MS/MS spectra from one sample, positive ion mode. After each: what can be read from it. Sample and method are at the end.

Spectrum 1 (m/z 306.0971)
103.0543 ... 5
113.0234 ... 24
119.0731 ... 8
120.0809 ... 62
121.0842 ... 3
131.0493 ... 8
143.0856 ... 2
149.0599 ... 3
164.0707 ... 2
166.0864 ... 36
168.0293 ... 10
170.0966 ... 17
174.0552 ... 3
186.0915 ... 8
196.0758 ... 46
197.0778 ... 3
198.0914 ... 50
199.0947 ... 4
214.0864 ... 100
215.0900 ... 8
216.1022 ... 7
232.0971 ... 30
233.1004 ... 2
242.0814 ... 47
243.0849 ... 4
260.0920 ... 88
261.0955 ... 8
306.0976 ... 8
Composition C15H16NO6+; not identified further. Confidence 1.00. Retention time: 4.3 min.
Peaks: 103.0543 C8H7+ | 113.0234 C5H5O3+ | 120.0809 C8H10N+ | 131.0493 C9H7O+ | 166.0864 C9H12NO2+ | 168.0293 C7H6NO4+ | 170.0966 C12H12N+ | 186.0915 C12H12NO+ | 196.0758 C13H10NO+ | 198.0914 C13H12NO+ | 214.0864 C13H12NO2+ (loss of C2H4O4) | 216.1022 C13H14NO2+ (loss of C2H2O4) | 232.0971 C13H14NO3+ (loss of C2H2O3) | 242.0814 C14H12NO3+ (loss of CH2O2 + H2O) | 260.0920 C14H14NO4+ (loss of CH2O2) | 306.0976 C15H16NO6+ (precursor)

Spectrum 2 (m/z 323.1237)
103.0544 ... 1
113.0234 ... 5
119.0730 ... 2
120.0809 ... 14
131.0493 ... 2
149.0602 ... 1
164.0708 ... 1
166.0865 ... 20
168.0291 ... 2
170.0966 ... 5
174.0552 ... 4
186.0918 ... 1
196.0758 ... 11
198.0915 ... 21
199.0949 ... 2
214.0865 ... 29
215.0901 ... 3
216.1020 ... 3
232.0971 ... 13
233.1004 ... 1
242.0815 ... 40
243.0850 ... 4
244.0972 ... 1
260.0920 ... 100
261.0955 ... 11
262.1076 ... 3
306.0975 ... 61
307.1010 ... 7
Composition C15H19N2O6+; not identified further. Confidence 1.00. Retention time: 4.3 min.
Peaks: 113.0234 C5H5O3+ | 120.0809 C8H10N+ | 166.0865 C9H12NO2+ | 170.0966 C12H12N+ | 174.0552 C10H8NO2+ | 196.0758 C13H10NO+ | 198.0915 C13H12NO+ | 214.0865 C13H12NO2+ | 232.0971 C13H14NO3+ (loss of C2H5NO3) | 242.0815 C14H12NO3+ (loss of CH7NO3) | 260.0920 C14H14NO4+ (loss of CH5NO2) | 306.0975 C15H16NO6+ (loss of NH3)

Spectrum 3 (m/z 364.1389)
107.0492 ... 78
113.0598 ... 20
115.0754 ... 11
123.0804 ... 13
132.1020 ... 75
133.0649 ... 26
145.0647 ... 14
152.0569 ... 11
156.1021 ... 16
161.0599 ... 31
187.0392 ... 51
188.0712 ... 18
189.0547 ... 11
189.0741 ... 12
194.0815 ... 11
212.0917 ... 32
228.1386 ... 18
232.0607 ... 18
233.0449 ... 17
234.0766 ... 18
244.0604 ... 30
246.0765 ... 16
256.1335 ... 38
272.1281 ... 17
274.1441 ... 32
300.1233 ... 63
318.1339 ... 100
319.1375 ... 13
Composition C18H22NO7+; not identified further. Confidence 1.00. Retention time: 4.3 min.
Peaks: 107.0492 C7H7O+ | 113.0598 C6H9O2+ | 115.0754 C6H11O2+ | 123.0804 C8H11O+ | 132.1020 C6H14NO2+ | 133.0649 C9H9O+ | 145.0647 C10H9O+ | 156.1021 C8H14NO2+ | 161.0599 C10H9O2+ | 187.0392 C11H7O3+ | 188.0712 C11H10NO2+ | 189.0547 C11H9O3+ | 194.0815 C10H12NO3+ | 212.0917 C10H14NO4+ | 228.1386 C15H18NO+ | 232.0607 C12H10NO4+ | 233.0449 C12H9O5+ | 234.0766 C12H12NO4+ | 244.0604 C13H10NO4+ | 246.0765 C13H12NO4+ | 256.1335 C16H18NO2+ | 272.1281 C16H18NO3+ (loss of C2H4O4) | 274.1441 C16H20NO3+ (loss of C2H2O4) | 300.1233 C17H18NO4+ (loss of CH2O2 + H2O) | 318.1339 C17H20NO5+ (loss of CH2O2)

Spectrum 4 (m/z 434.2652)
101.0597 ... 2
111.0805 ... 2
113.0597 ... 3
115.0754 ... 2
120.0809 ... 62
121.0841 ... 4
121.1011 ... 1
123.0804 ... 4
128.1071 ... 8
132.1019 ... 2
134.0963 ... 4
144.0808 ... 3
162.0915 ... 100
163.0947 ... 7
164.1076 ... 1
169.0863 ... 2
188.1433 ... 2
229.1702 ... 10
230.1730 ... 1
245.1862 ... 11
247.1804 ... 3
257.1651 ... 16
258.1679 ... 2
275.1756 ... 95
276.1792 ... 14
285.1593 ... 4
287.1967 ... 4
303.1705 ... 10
Likely formula C23H35N3O5 ([M+H]+, ion C23H36N3O5+). Confidence 0.99. Retention time: 4.9 min.
Peaks: 120.0809 C8H10N+ | 123.0804 C8H11O+ | 128.1071 C7H14NO+ | 134.0963 C9H12N+ | 162.0915 C10H12NO+ | 229.1702 C15H21N2+ | 245.1862 C12H25N2O3+ | 257.1651 C16H21N2O+ | 275.1756 C16H23N2O2+ | 285.1593 C17H21N2O2+ | 287.1967 C14H27N2O4+ | 303.1705 C17H23N2O3+

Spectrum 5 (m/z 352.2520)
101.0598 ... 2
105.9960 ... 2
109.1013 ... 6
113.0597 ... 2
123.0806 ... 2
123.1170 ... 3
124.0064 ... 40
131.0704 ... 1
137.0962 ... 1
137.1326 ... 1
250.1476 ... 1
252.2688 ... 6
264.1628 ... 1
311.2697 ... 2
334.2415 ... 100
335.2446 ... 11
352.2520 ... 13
Likely formula C17H37NO4S ([M+H]+, ion C17H38NO4S+). Confidence 0.96. Retention time: 6.7 min.
Chance of each structure for C17H37NO4S [M+H]+: 0.30 Capnine, CC(C)CCCCCCCCCCCC(O)C(N)CS(=O)(=O)O | 0.08 CCCCCCCCCCCCCCC(O)C(N)CS(=O)(=O)O (in silico) | 0.62 none of these
Peaks: 109.1013 C8H13+ | 124.0064 C2H6NO3S+ | 252.2688 C17H34N+ (loss of H4O4S) | 334.2415 C17H36NO3S+ (loss of H2O) | 352.2520 C17H38NO4S+ (precursor)

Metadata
Organism or sample type: Pseudomonas sp. GV082
Mass spectrometer: Q Exactive
Preparation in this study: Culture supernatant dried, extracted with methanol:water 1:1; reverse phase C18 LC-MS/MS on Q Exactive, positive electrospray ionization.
Run details: strain: Pseudomonas sp. GV082; medium: R2A; method: C18 reverse phase, positive mode, Q Exactive; extract: methanol-water (1:1); material: culture supernatant
Dataset: Populus trees 153 microbial isolates
Repository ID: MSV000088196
